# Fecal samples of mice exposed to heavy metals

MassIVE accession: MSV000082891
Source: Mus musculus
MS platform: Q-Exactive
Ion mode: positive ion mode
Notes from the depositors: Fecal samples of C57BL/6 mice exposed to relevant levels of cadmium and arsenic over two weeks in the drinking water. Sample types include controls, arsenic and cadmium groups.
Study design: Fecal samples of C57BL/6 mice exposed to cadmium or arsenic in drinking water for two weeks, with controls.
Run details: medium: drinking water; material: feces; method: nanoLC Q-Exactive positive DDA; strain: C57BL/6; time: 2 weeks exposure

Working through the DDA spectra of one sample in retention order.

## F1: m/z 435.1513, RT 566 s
strong (>30%): 188.071 [C11H10NO2+]
medium (5-30%): 86.097 [C5H12N+] 88.040 [C3H6NO2+] 120.081 [C8H10N+] 130.050 [C5H8NO3+] 146.060 [C9H8NO+] 158.045 [C6H8NO4+] 159.092 [C10H11N2+] 185.056 [C7H9N2O4+] 205.098 [C11H13N2O2+]
-> C19H23N4O8+; most likely C19H22N4O8 as [M+H]+. No structure assigned. Estimated probability 0.99.
Structure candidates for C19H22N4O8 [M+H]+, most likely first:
NC(CC(=O)O)C(=O)NC(CC(=O)O)C(=O)NC(Cc1c[nH]c2ccccc12)C(=O)O, p=0.56
something else, p=0.44

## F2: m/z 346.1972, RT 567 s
strong (>30%): 86.097 [C5H12N+] 187.108 [C8H15N2O3+] 201.124 [C9H17N2O3+]
medium (5-30%): 72.082 [C4H10N+] 84.081 [C5H10N+] 132.102 [C6H14NO2+] 184.097 [C9H14NO3+] 215.103 [C9H15N2O4+] 229.118 [C10H17N2O4+] 329.114
-> C15H28N3O6+; most likely C15H27N3O6 as [M+H]+. No structure assigned. Likely class: Polypeptides. Estimated probability 0.95.
Structure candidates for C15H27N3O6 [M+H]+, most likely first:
Val-Asp-Ile, CCC(C)C(NC(=O)C(CC(=O)O)NC(=O)C(N)C(C)C)C(=O)O, p=0.09
Val-Asp-Leu, CC(C)CC(NC(=O)C(CC(=O)O)NC(=O)C(N)C(C)C)C(=O)O, p=0.07
something else, p=0.84

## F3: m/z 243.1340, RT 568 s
strong (>30%): 86.097 [C5H12N+] 197.129 [C10H17N2O2+] 225.124 [C11H17N2O3+]
medium (5-30%): 84.045 [C4H6NO+] 129.066 [C5H9N2O2+] 141.066 [C6H9N2O2+] 197.093 [C9H13N2O3+]
weak (<5%): 113.071 151.076 161.096
-> C11H19N2O4+; most likely C11H18N2O4 as [M+H]+. No structure assigned. Estimated probability 0.83.
Structure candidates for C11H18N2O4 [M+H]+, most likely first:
3-(5-butan-2-yl-3,6-dioxopiperazin-2-yl)propanoic acid, CCC(C)C1NC(=O)C(CCC(=O)O)NC1=O, p=0.07
PyroglutamylIsoleucine, CCC(C)C(NC(=O)C1CCC(=O)N1)C(=O)O, p=0.06
Pyroglutamylleucine, CC(C)CC(NC(=O)C1CCC(=O)N1)C(=O)O, p=0.05
something else, p=0.82

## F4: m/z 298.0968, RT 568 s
strong (>30%): 182.050 [C6H8N5S+]
medium (5-30%): 70.066 [C4H8N+] 84.082 [C5H10N+] 234.088 [C11H12N3O3+]
weak (<5%): 110.072 117.055 139.050 168.066 209.057 280.094
-> C11H16N5O3S+; most likely C11H15N5O3S as [M+H]+. No structure assigned. Estimated probability 0.93.

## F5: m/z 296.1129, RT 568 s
strong (>30%): 136.076 [C8H10NO+] 165.055 [C9H9O3+] 182.082 [C9H12NO3+] 232.097 [C13H14NO3+]
medium (5-30%): 84.083 87.046 115.041 252.100 [C13H16O5+•] 278.077 278.175
-> C14H18NO6+; most likely C14H17NO6 as [M+H]+. No structure assigned. Estimated probability 0.95.
Structure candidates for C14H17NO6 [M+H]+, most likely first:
O=C(O)CCCC(=O)NC(Cc1ccc(O)cc1)C(=O)O (in silico), p=0.11
CC(CC(=O)O)C(=O)NC(Cc1ccc(O)cc1)C(=O)O, p=0.08
something else, p=0.81

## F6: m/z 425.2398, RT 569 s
strong (>30%): 70.066 [C4H8N+] 148.112 [C10H14N+] 213.124 [C10H17N2O3+]
medium (5-30%): 72.082 [C4H10N+] 84.081 [C5H10N+] 86.097 [C5H12N+] 116.071 [C5H10NO2+] 253.155 [C13H21N2O3+] 297.145 [C14H21N2O5+] 309.079
-> The ion is C20H33N4O6+. Estimated probability 0.99.

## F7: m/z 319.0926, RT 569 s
strong (>30%): 172.040 [C10H6NO2+]
medium (5-30%): 84.081 [C5H10N+] 144.045 [C9H6NO+] 190.050 [C10H8NO3+] 273.087 [C14H13N2O4+] 319.093 [C15H15N2O6+ (precursor)]
weak (<5%): 84.045 86.097 116.050 [C8H6N+] 159.092 [C10H11N2+]
-> C15H15N2O6+; most likely C15H14N2O6 as [M+H]+. No structure assigned. Estimated probability 0.99.
Structure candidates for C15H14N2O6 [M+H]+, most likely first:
N#CC(=Cc1ccc(O)cc1)C(=O)NC(CCC(=O)O)C(=O)O (in silico), p=0.12
O=C(O)CCC(NC(=O)c1cc(=O)[nH]c2ccccc12)C(=O)O (in silico), p=0.07
something else, p=0.81

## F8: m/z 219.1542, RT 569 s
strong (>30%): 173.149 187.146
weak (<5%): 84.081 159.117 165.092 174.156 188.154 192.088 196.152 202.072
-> Unassigned.

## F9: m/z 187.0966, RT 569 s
strong (>30%): 81.071 [C6H9+] 95.086 [C7H11+] 109.065 [C7H9O+] 123.081 [C8H11O+] 151.076 [C9H11O2+]
medium (5-30%): 79.055 [C6H7+] 105.070 [C8H9+] 109.102 141.091 [C8H13O2+] 169.086 [C9H13O3+]
-> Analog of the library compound (CC=CC(CC(=O)O)CC(=O)O); mass difference +14.0157, +CH2. Likely C9H14O4, observed as [M+H]+. The scaffold is a hypothesis.

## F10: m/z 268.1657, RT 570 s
strong (>30%): 132.077 [C4H10N3O2+]
medium (5-30%): 69.071 [C5H9+] 70.066 [C4H8N+] 84.081 [C5H10N+] 90.056 [C3H8NO2+] 137.096 [C9H13O+] 250.156 [C13H20N3O2+] 268.167 [C13H22N3O3+ (precursor)]
weak (<5%): 116.071 [C5H10NO2+] 250.110
-> C13H22N3O3+; most likely C13H21N3O3 as [M+H]+. No structure assigned. Estimated probability 0.73.

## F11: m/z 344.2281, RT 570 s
strong (>30%): 89.060 [C4H9O2+] 133.086 [C6H13O3+]
medium (5-30%): 70.066 72.082 84.081 86.097 116.071 177.113 [C8H17O4+] 181.074 211.108
-> The ion is C14H34NO8+. Estimated probability 1.00.

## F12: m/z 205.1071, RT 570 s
strong (>30%): 123.081 [C8H11O+] 151.076 [C9H11O2+]
medium (5-30%): 79.055 [C6H7+] 81.071 [C6H9+] 95.086 [C7H11+] 105.070 [C8H9+] 136.062 141.091 [C8H13O2+] 169.086 [C9H13O3+] 187.097 [C9H15O4+]
-> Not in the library, but it fragments like Hydroxysebacic acid (O=C(O)CCCCCCC(O)CC(=O)O) offset by -14.0157 = -CH2. So [M+H]+ of C9H16O5. The link is tentative.

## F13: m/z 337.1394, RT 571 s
strong (>30%): 139.050 [C6H7N2O2+] 273.124 [C15H17N2O3+] 290.103 [C15H16NO5+] 319.129 [C16H19N2O5+]
medium (5-30%): 84.081 [C5H10N+] 116.071 [C5H10NO2+] 144.102 [C7H14NO2+] 234.124 301.119 [C16H17N2O4+] 320.113 [C16H18NO6+]
-> The ion is C16H21N2O6+. Estimated probability 0.98.

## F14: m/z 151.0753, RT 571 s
strong (>30%): 95.086 [C7H11+] 105.070 [C8H9+] 107.086 [C8H11+] 109.065 [C7H9O+] 123.081 [C8H11O+] 151.076 [C9H11O2+ (precursor)]
medium (5-30%): 79.055 [C6H7+] 81.071 [C6H9+] 109.102 133.065 [C9H9O+]
-> The ion is C9H11O2+. Estimated probability 1.00.

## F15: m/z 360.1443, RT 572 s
strong (>30%): 120.081 [C8H10N+] 165.055 [C9H9O3+] 166.086 [C9H12NO2+] 195.066 [C10H11O4+]
medium (5-30%): 86.097 [C5H12N+] 149.060 [C9H9O2+] 201.124
weak (<5%): 70.066 84.081 116.071 [C5H10NO2+]
-> C19H22NO6+; most likely C19H21NO6 as [M+H]+. No structure assigned. Estimated probability 0.85.

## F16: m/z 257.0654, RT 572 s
strong (>30%): 123.044 [C7H7O2+] 149.060 [C9H9O2+] 165.055 [C9H9O3+]
medium (5-30%): 121.065 [C8H9O+] 193.050 [C10H9O4+] 211.061 [C10H11O5+] 239.092
weak (<5%): 57.034 [C3H5O+] 75.045 [C3H7O2+] 221.081
-> C11H13O7+; most likely C11H12O7 as [M+H]+. No structure assigned. Estimated probability 0.73.

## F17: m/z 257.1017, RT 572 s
strong (>30%): 123.044 [C7H7O2+] 149.060 [C9H9O2+] 165.055 [C9H9O3+]
medium (5-30%): 57.034 [C3H5O+] 121.065 [C8H9O+] 193.050 [C10H9O4+] 211.061 [C10H11O5+] 239.092 [C12H15O5+]
weak (<5%): 75.045 [C3H7O2+] 221.081 [C12H13O4+]
-> C12H17O6+; most likely C12H16O6 as [M+H]+. No structure assigned. Estimated probability 0.85.

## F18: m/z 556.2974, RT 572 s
strong (>30%): 70.066 [C4H8N+] 213.123
medium (5-30%): 72.081 [C4H10N+] 74.061 [C3H8NO+] 116.071 [C5H10NO2+] 209.092 [C10H13N2O3+] 227.102
weak (<5%): 173.129 280.166 326.171
-> The ion is C25H42N5O9+. Estimated probability 0.99.

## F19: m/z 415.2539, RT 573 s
strong (>30%): 89.060 [C4H9O2+ from *CCOCCO] 133.086 [C6H13O3+ from *CCOCCOCCO]
medium (5-30%): 87.045 [C4H7O2+] 177.112 [C8H17O4+ from *CCOCCOCCOCCO] 299.092
weak (<5%): 70.066 89.082 107.049 131.071 193.050
-> Nonaethylene glycol, OCCOCCOCCOCCOCCOCCOCCOCCOCCO; C18H38O10, [M+H]+. No standard was run. Estimated probability 0.91.
Structure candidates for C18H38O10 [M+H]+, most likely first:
Nonaethylene glycol, OCCOCCOCCOCCOCCOCCOCCOCCOCCO, p=0.91
something else, p=0.09

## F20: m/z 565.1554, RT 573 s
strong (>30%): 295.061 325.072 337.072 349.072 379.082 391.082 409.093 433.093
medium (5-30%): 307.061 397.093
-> No confident match or formula.

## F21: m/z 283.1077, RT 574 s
strong (>30%): 146.060 [C9H8NO+] 188.071 [C11H10NO2+]
medium (5-30%): 89.060 96.045 [C5H6NO+] 144.081 [C10H10N+]
weak (<5%): 118.065 133.086 151.123 170.060 189.074
-> The ion is C16H15N2O3+. Estimated probability 0.94.
Structure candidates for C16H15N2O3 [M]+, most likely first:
O=C(O)C(Cc1c[nH]c2ccccc12)[n+]1cccc(O)c1 (in silico), p=0.23
something else, p=0.77

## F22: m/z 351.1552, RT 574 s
strong (>30%): 166.087 [C9H12NO2+] 194.082 [C10H12NO3+]
medium (5-30%): 70.066 [C4H8N+] 84.081 [C5H10N+] 120.081 [C8H10N+] 140.071 [C7H10NO2+] 148.076 [C9H10NO+] 158.081 [C7H12NO3+] 248.140 287.139 [C16H19N2O3+]
-> C17H23N2O6+; most likely C17H22N2O6 as [M+H]+. No structure assigned. Estimated probability 0.76.

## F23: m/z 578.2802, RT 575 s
strong (>30%): 481.229 578.281 [C25H41N5NaO9+ (precursor)]
medium (5-30%): 70.066 [C4H8N+] 84.082 [C5H10N+] 86.097 [C5H12N+] 334.174 338.169 437.202 [C18H30N4NaO7+] 534.254 [C23H37N5NaO8+] 560.270 [C25H39N5NaO8+]
-> C25H41N5NaO9+; most likely C25H41N5O9 as [M+Na]+. No structure assigned. Estimated probability 0.93.

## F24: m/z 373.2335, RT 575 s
strong (>30%): 82.066 [C5H8N+] 84.081 [C5H10N+] 130.087 [C6H12NO2+] 291.207 [C17H27N2O2+] 309.218 [C17H29N2O3+] 355.223 [C18H31N2O5+]
medium (5-30%): 86.097 [C5H12N+] 208.134 [C12H18NO2+] 228.160 [C12H22NO3+] 327.229 [C17H31N2O4+]
-> C18H33N2O6+; most likely C18H32N2O6 as [M+H]+. No structure assigned. Estimated probability 0.94.

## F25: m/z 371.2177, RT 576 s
strong (>30%): 84.081 [C5H10N+] 89.060 [C4H9O2+] 133.086 [C6H13O3+] 289.192 [C17H25N2O2+] 307.202 [C17H27N2O3+] 353.208 [C18H29N2O5+]
medium (5-30%): 73.048 82.066 [C5H8N+] 91.058 285.010
-> Best ion formula, uncertain: C18H31N2O6+. Estimated probability 0.77.

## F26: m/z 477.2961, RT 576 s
strong (>30%): 84.081 [C5H10N+] 477.298 [C26H41N2O6+ (precursor)]
medium (5-30%): 116.071 [C5H10NO2+] 120.081 [C8H10N+] 130.087 [C6H12NO2+] 187.145 [C9H19N2O2+] 215.140 [C10H19N2O3+] 293.187 [C16H25N2O3+] 431.292 [C25H39N2O4+] 459.287 [C26H39N2O5+]
-> The ion is C26H41N2O6+. Estimated probability 0.99.
Structure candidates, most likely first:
CCCCCC(O)C=CC1=C(CC=CCCCC(=O)O)C(C)(O)N(CCCCC(N)C(=O)O)C1=O as [M+H-H2O]+, p=0.08
CCCCCC(=O)C=CC1=C(CC=CCCCC(=O)O)C(C)N(CCCCC(N)C(=O)O)C1=O as [M+H]+ (in silico), p=0.04
something else, p=0.88

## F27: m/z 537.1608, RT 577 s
strong (>30%): 231.029 [C12H7O5+] 261.040 [C13H9O6+] 291.051 [C14H11O7+] 315.050 [C16H11O7+] 333.061 [C16H13O8+] 345.061 [C17H13O8+] 351.087 363.072 [C17H15O9+] 381.097
medium (5-30%): 273.040 [C14H9O6+]
-> C25H29O13+; most likely C25H28O13 as [M+H]+. No structure assigned. Estimated probability 0.98.
Structure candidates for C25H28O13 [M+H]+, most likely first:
O=C1CC(c2ccc(O)cc2)Oc2c1c(O)c(C1OCC(O)C(O)C1O)c(O)c2C1OCC(O)C(O)C1O, p=0.20
something else, p=0.80

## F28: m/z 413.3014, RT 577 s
strong (>30%): 72.082 [C4H10N+] 377.281 [C22H37N2O3+] 395.291 [C22H39N2O4+] 413.302 [C22H41N2O5+ (precursor)]
medium (5-30%): 70.066 [C4H8N+] 271.170 289.181 342.243 [C22H32NO2+] 359.270 [C22H35N2O2+] 360.254 [C22H34NO3+]
-> C22H41N2O5+; most likely C22H40N2O5 as [M+H]+. No structure assigned. Estimated probability 0.91.

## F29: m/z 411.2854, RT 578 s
strong (>30%): 70.066 [C4H8N+] 72.082 [C4H10N+] 87.092 [C4H11N2+] 109.065 [C7H9O+] 357.255 [C22H33N2O2+] 375.265 [C22H35N2O3+] 393.276 [C22H37N2O4+] 411.288 [C22H39N2O5+ (precursor)]
medium (5-30%): 95.050 [C6H7O+] 328.229 [C21H30NO2+]
-> C22H39N2O5+; most likely C22H38N2O5 as [M+H]+. No structure assigned. Estimated probability 0.89.

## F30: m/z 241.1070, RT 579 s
strong (>30%): 107.050 [C7H7O+] 117.070 [C9H9+] 131.086 [C10H11+] 135.081 [C9H11O+] 149.096 [C10H13O+] 159.081 [C11H11O+] 163.076 [C10H11O2+] 177.091 [C11H13O2+] 181.086 [C10H13O3+] 223.096 [C12H15O4+]
-> C12H17O5+ fits the precursor and fragments; [M+H]+ of C12H16O5. Structure not assigned.
